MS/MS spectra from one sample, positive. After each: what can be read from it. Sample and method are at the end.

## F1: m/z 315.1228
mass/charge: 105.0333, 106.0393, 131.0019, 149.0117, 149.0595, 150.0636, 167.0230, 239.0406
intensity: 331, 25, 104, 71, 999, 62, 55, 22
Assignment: Fragments: 149.0595 C9H9O2+, 105.0333 C7H5O+. Diethylene glycol dibenzoate, O=C(OCCOCCOC(=O)c1ccccc1)c1ccccc1 or a close isomer (C18H18O5, [M+H]+). Elutes at 0.1 min.
Chance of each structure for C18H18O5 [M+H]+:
  Diethylene glycol dibenzoate, O=C(OCCOCCOC(=O)c1ccccc1)c1ccccc1 41%
  none of these 59%

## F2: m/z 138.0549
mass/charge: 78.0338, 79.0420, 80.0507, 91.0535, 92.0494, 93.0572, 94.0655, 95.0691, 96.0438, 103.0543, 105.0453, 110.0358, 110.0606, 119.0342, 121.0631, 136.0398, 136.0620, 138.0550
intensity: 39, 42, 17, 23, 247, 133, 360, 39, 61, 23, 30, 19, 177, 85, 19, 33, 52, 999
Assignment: Composition C7H8NO2+; not identified further. Elutes at 0.3 min.

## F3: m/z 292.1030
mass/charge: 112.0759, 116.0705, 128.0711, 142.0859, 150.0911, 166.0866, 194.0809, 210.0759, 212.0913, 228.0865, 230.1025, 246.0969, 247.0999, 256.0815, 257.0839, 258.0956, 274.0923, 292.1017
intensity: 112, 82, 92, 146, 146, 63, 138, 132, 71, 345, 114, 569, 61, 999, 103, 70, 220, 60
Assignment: Fragment formulas: 256.0815 C11H14NO6+, 246.0969 C10H16NO6+, 228.0865 C10H14NO5+. Composition C11H18NO8+; not identified further. Class: Carboxylic acids and derivatives. Elutes at 0.3 min.

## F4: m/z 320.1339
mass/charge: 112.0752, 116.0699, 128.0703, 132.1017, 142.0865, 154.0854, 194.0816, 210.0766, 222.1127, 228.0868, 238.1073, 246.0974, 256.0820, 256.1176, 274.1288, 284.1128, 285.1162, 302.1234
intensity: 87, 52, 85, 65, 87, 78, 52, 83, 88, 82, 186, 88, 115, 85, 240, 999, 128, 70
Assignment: Composition C13H22NO8+; not identified further. Class: Carboxylic acids and derivatives. Elutes at 0.4 min.

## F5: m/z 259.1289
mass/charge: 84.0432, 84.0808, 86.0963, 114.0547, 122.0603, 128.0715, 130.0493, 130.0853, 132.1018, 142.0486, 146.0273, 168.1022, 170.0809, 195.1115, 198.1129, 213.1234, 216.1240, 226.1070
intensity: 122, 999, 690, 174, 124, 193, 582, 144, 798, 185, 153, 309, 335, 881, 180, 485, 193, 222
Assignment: Fragments: 213.1234 C10H17N2O3+, 170.0809 C8H12NO3+, 132.1018 C6H14NO2+, 130.0493 C5H8NO3+, 86.0963 C5H12N+, 84.0808 C5H10N+. C11H19N2O5+; most likely C11H18N2O5 as [M+H]+. No structure assigned. Class: Carboxylic acids and derivatives. Elutes at 0.4 min.

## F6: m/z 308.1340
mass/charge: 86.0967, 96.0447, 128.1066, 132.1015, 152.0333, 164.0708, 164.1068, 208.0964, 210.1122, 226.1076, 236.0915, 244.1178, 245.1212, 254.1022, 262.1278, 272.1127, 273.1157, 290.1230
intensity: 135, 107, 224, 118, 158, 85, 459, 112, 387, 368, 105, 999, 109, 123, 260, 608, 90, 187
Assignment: Main product ions: 272.1127 C12H18NO6+, 244.1178 C11H18NO5+, 164.1068 C10H14NO+. C12H22NO8+; most likely C12H21NO8 as [M+H]+. No structure assigned. Elutes at 0.4 min.
Chance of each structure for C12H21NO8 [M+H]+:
  CC(C)CC(NC(=O)C1OC(O)C(O)C(O)C1O)C(=O)O (in silico) 17%
  CC(C)CC(NC(=O)C(O)C(O)C(O)C(O)C=O)C(=O)O (in silico) 4%
  none of these 79%

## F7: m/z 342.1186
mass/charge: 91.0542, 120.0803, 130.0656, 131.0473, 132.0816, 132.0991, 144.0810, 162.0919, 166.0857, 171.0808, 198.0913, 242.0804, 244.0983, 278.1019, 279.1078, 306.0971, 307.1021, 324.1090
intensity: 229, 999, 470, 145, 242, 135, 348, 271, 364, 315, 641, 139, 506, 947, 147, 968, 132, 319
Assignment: Assigned ions: 306.0971 C15H16NO6+, 278.1019 C14H16NO5+, 198.0913 C13H12NO+, 120.0803 C8H10N+. C15H20NO8+; most likely C15H19NO8 as [M+H]+. No structure assigned. Class: Carboxylic acids and derivatives. Elutes at 0.5 min.
Chance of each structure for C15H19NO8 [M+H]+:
  O=C(O)C(Cc1ccccc1)NCC(=O)C(O)C(O)C(O)C(=O)O 13%
  O=C(O)C(Cc1ccccc1)NC(=O)C1OC(O)C(O)C(O)C1O (in silico) 11%
  none of these 76%

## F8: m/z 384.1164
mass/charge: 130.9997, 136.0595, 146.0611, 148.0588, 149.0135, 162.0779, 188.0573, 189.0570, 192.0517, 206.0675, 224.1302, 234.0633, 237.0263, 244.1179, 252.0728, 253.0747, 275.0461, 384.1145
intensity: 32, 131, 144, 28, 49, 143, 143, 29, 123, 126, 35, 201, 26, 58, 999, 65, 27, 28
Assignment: Assigned ions: 252.0728 C9H10N5O4+, 162.0779 C7H8N5+. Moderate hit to S-N6-succinyladenosine, O=C(O)CC(Nc1ncnc2c1ncn2C1OC(CO)C(O)C1O)C(=O)O; C14H17N5O8 as [M+H]+. The formula is firmer than the structure. Compound class: Nucleosides, nucleotides, and analogues > Purine nucleosides. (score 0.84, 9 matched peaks). Elutes at 0.7 min.

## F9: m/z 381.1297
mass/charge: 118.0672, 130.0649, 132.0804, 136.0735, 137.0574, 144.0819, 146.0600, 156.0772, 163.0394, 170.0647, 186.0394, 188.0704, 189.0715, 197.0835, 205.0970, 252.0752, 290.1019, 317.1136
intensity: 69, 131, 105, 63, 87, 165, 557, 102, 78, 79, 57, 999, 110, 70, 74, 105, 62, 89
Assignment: Fragment formulas: 188.0704 C11H10NO2+, 146.0600 C9H8NO+, 132.0804 C9H10N+, 130.0649 C9H8N+. C17H21N2O8+; most likely C17H20N2O8 as [M+H]+. No structure assigned. Elutes at 0.9 min.
Chance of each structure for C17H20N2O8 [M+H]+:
  NC(Cc1c[nH]c2ccccc12)C(=O)OC1OC(C(=O)O)C(O)C(O)C1O (in silico) 12%
  O=C(O)C(Cc1c[nH]c2ccccc12)NC(=O)C1OC(O)C(O)C(O)C1O (in silico) 4%
  none of these 84%

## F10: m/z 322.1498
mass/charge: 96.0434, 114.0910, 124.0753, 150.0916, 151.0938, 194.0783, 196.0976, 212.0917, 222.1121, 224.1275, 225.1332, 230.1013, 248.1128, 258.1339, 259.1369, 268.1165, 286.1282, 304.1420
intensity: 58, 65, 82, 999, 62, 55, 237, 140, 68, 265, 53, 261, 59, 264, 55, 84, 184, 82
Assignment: Assigned ions: 258.1339 C12H20NO5+, 230.1013 C10H16NO5+, 224.1275 C12H18NO3+, 150.0916 C9H12NO+. C13H24NO8+; most likely C13H23NO8 as [M+H]+. No structure assigned. Elutes at 0.9 min.

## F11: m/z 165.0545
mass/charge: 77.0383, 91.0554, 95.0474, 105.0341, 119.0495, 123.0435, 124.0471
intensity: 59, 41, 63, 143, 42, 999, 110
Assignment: Fragments: 123.0435 C7H7O2+, 119.0495 C8H7O+, 105.0341 C7H5O+, 77.0383 C6H5+. Composition C9H9O3+; not identified further. Elutes at 1.4 min.

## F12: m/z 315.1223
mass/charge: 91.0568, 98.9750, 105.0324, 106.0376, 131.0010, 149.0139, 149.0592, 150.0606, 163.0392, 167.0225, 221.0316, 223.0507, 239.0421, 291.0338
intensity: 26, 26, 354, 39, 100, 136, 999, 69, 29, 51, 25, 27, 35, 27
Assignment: Diethylene glycol dibenzoate, O=C(OCCOCCOC(=O)c1ccccc1)c1ccccc1 or a close isomer (C18H18O5, [M+H]+). Elutes at 2.4 min.
Chance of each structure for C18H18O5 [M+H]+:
  Diethylene glycol dibenzoate, O=C(OCCOCCOC(=O)c1ccccc1)c1ccccc1 41%
  none of these 59%

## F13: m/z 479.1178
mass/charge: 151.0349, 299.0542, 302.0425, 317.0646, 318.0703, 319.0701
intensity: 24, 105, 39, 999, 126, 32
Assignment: Fragment formulas: 317.0646 C16H13O7+, 299.0542 C16H11O6+. Composition C22H23O12+; not identified further. Elutes at 3.0 min.

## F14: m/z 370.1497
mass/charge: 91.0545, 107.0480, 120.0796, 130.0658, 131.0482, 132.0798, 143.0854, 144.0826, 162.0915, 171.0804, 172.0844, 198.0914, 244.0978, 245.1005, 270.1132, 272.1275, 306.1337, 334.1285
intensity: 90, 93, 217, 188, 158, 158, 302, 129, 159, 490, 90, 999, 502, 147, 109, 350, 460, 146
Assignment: Main product ions: 306.1337 C16H20NO5+, 198.0914 C13H12NO+, 171.0804 C12H11O+. C17H24NO8+; most likely C17H23NO8 as [M+H]+. No structure assigned. Elutes at 3.1 min.

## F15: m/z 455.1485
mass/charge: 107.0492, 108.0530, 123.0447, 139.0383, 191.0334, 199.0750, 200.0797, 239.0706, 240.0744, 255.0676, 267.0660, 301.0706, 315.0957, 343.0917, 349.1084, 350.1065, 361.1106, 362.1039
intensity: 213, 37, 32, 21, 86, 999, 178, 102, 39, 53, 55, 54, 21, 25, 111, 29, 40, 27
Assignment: Peaks explained: 239.0706 C15H11O3+, 199.0750 C13H11O2+, 107.0492 C7H7O+. C28H23O6+; most likely C28H22O6 as [M+H]+. No structure assigned. Elutes at 3.4 min.
Chance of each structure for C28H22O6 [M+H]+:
  epsilon-viniferin, Oc1ccc(C=Cc2cc(O)cc3c2C(c2cc(O)cc(O)c2)C(c2ccc(O)cc2)O3)cc1 30%
  Ampelopsin F, Oc1ccc(C2c3c(O)cc(O)cc3C3c4c(O)cc(O)cc4C2C3c2ccc(O)cc2)cc1 19%
  Pallidol, Oc1ccc(C2c3c(O)cc(O)cc3C3C(c4ccc(O)cc4)c4c(O)cc(O)cc4C23)cc1 11%
  Quadrangularin A, Oc1ccc(C=C2c3cc(O)cc(O)c3C(c3ccc(O)cc3)C2c2cc(O)cc(O)c2)cc1 9%
  Oc1ccc(C=Cc2cc(O)cc3c2C(c2ccc(O)cc2)C(c2cc(O)cc(O)c2)O3)cc1 6%
  none of these 25%

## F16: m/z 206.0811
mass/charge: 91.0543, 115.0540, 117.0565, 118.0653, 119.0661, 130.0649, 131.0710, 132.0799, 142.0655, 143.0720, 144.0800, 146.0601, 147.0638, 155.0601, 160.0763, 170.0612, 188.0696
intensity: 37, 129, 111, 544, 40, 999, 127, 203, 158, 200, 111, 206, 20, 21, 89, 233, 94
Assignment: Main product ions: 146.0601 C9H8NO+, 132.0799 C9H10N+, 130.0649 C9H8N+, 118.0653 C8H8N+. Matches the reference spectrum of Indolelactic acid. Formula C11H11NO3, ion [M+H]+, structure O=C(O)C(O)Cc1c[nH]c2ccccc12. (Organoheterocyclic compounds > Indoles and derivatives). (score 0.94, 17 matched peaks). Elutes at 3.5 min.

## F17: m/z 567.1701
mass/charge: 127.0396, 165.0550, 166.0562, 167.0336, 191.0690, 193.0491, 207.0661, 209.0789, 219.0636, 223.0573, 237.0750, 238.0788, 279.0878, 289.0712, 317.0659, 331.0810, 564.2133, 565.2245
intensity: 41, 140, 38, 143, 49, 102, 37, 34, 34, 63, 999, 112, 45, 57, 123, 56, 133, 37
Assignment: Composition C26H31O14+; not identified further. Elutes at 3.6 min.

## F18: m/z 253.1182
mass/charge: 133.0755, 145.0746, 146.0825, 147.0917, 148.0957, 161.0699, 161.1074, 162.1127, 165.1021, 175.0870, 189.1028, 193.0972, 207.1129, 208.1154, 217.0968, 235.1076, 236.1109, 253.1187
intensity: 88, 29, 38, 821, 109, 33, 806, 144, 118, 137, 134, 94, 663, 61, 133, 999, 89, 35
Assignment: Fragments: 235.1076 C12H15N2O3+, 207.1129 C11H15N2O2+, 189.1028 C11H13N2O+, 175.0870 C10H11N2O+, 161.1074 C10H13N2+, 147.0917 C9H11N2+. C12H17N2O4+; most likely C12H16N2O4 as [M+H]+. No structure assigned. Class: Diazines. Elutes at 3.6 min.
Chance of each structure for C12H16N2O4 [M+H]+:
  3-ethyl-2,5-pyrazinedipropanoic acid, CCc1nc(CCC(=O)O)cnc1CCC(=O)O 43%
  Cc1nc(CCC(=O)O)c(C)nc1CCC(=O)O 11%
  O=C(O)CCCc1cnc(CCCC(=O)O)cn1 (in silico) 3%
  none of these 43%

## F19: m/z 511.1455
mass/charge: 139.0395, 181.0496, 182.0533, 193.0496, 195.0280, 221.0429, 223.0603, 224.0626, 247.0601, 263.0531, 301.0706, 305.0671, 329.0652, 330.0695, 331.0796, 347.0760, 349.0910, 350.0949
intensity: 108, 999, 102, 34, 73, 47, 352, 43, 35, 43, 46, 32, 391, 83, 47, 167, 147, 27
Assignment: Fragment formulas: 347.0760 C17H15O8+, 329.0652 C17H13O7+, 223.0603 C11H11O5+, 181.0496 C9H9O4+. C23H27O13+; most likely C23H26O13 as [M+H]+. No structure assigned. Elutes at 3.6 min.

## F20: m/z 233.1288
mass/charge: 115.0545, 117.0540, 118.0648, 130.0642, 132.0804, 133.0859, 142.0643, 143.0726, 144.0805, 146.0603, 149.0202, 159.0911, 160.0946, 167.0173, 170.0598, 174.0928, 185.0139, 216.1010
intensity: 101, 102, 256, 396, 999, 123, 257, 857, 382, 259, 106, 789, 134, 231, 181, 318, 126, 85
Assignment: Main product ions: 159.0911 C10H11N2+, 132.0804 C9H10N+. Formula C13H16N2O2, ion [M+H]+. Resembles Tryptophan ethyl ester (O(CC)C(=O)C(N)Cc1c[nH]c2ccccc12) but not peak for peak; possibly an isomer. (Carboxylic acids and derivatives). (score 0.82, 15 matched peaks). Elutes at 3.7 min.

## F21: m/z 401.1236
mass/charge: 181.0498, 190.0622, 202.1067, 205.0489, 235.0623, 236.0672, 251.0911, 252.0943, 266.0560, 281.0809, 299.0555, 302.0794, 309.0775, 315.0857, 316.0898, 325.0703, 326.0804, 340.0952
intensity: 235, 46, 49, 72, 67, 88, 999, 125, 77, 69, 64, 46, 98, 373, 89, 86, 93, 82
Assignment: Composition C21H21O8+; not identified further. Another ion of the same compound would help confirm this. Elutes at 3.8 min.

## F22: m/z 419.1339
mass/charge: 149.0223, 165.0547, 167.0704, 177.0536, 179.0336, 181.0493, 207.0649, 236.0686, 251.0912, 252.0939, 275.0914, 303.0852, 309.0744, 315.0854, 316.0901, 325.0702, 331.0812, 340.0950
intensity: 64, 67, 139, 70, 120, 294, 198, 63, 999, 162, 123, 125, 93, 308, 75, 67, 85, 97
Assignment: Main product ions: 315.0854 C17H15O6+, 303.0852 C16H15O6+, 251.0912 C13H15O5+, 207.0649 C11H11O4+, 181.0493 C9H9O4+, 167.0704 C9H11O3+. C21H23O9+; most likely C21H22O9 as [M+H]+. No structure assigned. Elutes at 3.8 min.

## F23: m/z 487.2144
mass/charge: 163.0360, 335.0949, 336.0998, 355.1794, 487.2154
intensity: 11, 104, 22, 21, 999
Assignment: Fragment formulas: 335.0949 C11H20NaO10+, 163.0360 C7H8NaO3+. C21H36NaO11+; most likely C21H36O11 as [M+Na]+. No structure assigned. Elutes at 3.9 min.

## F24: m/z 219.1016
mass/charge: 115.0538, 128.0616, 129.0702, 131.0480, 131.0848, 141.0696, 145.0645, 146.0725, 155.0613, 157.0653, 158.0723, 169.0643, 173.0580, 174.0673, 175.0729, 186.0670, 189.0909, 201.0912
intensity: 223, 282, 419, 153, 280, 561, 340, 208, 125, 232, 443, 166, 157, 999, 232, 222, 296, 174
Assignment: Assigned ions: 189.0909 C12H13O2+, 157.0653 C11H9O+, 145.0645 C10H9O+, 141.0696 C11H9+, 131.0848 C10H11+, 129.0702 C10H9+. Composition C13H15O3+; not identified further. Elutes at 3.9 min.

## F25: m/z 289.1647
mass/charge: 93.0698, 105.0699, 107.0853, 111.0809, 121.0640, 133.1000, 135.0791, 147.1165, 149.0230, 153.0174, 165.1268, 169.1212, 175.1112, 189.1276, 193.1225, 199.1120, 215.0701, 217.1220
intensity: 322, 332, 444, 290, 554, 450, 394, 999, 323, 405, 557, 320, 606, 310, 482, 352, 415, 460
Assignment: Assigned ions: 217.1220 C14H17O2+, 193.1225 C12H17O2+, 175.1112 C12H15O+, 165.1268 C11H17O+, 147.1165 C11H15+, 121.0640 C8H9O+. C14H25O6+; most likely C14H24O6 as [M+H]+. No structure assigned. Elutes at 4.1 min.
Chance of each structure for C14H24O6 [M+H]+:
  3,10-dihydroxy-4,9-dimethyldodec-6-enedioic acid, CC(CC=CCC(C)C(O)CC(=O)O)C(O)CC(=O)O 48%
  none of these 52%

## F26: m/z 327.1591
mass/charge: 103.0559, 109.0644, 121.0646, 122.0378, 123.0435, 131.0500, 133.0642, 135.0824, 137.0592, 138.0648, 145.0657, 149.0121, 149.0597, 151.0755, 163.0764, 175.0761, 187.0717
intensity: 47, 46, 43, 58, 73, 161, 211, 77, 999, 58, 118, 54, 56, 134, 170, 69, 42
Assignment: Composition C20H23O4+; not identified further. May be an in-source fragment. Elutes at 4.2 min.

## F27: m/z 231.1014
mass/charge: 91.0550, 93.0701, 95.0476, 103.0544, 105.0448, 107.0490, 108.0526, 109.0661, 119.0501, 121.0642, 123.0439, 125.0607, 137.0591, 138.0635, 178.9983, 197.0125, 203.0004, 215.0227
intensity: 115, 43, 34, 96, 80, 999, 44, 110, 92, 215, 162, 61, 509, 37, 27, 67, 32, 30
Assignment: Peaks explained: 137.0591 C8H9O2+, 107.0490 C7H7O+. Dihydroresveratrol, Oc1ccc(CCc2cc(O)cc(O)c2)cc1; C14H14O3, [M+H]+. No standard was run. Elutes at 4.3 min.
Chance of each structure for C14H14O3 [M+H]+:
  Dihydroresveratrol, Oc1ccc(CCc2cc(O)cc(O)c2)cc1 94%
  none of these 6%

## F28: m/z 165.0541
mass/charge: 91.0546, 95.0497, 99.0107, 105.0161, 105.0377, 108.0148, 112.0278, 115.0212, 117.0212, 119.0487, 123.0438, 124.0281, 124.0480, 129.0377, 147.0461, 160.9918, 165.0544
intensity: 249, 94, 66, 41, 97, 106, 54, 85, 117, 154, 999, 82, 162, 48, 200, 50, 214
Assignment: Assigned ions: 123.0438 C7H7O2+, 119.0487 C8H7O+, 95.0497 C6H7O+, 91.0546 C7H7+. Composition C9H9O3+; not identified further. Elutes at 4.3 min.

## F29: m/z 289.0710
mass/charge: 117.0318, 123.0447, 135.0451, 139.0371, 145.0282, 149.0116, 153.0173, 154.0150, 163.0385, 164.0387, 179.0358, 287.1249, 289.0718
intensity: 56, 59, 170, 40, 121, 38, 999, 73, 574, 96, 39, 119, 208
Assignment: Fragment formulas: 163.0385 C9H7O3+, 153.0173 C7H5O4+, 145.0282 C9H5O2+. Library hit: Eriodictyol; C15H12O6; [M+H]+; O=C1CC(c2ccc(O)c(O)c2)Oc2cc(O)cc(O)c21. The isomer O=C1c2cc(O)cc(O)c2OCC1c1ccc(O)c(O)c1 fits about as well. Class: Phenylpropanoids and polyketides / Flavonoids. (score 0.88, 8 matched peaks). Elutes at 4.4 min.

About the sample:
Source given for the study: food metagenome
MS platform: maXis
Study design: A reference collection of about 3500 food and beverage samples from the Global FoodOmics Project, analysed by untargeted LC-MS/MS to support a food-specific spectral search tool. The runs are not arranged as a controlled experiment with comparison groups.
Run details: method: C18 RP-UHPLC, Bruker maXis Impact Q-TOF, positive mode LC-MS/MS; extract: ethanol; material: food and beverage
Dataset: Global Foodomics dataset 3500
Accession: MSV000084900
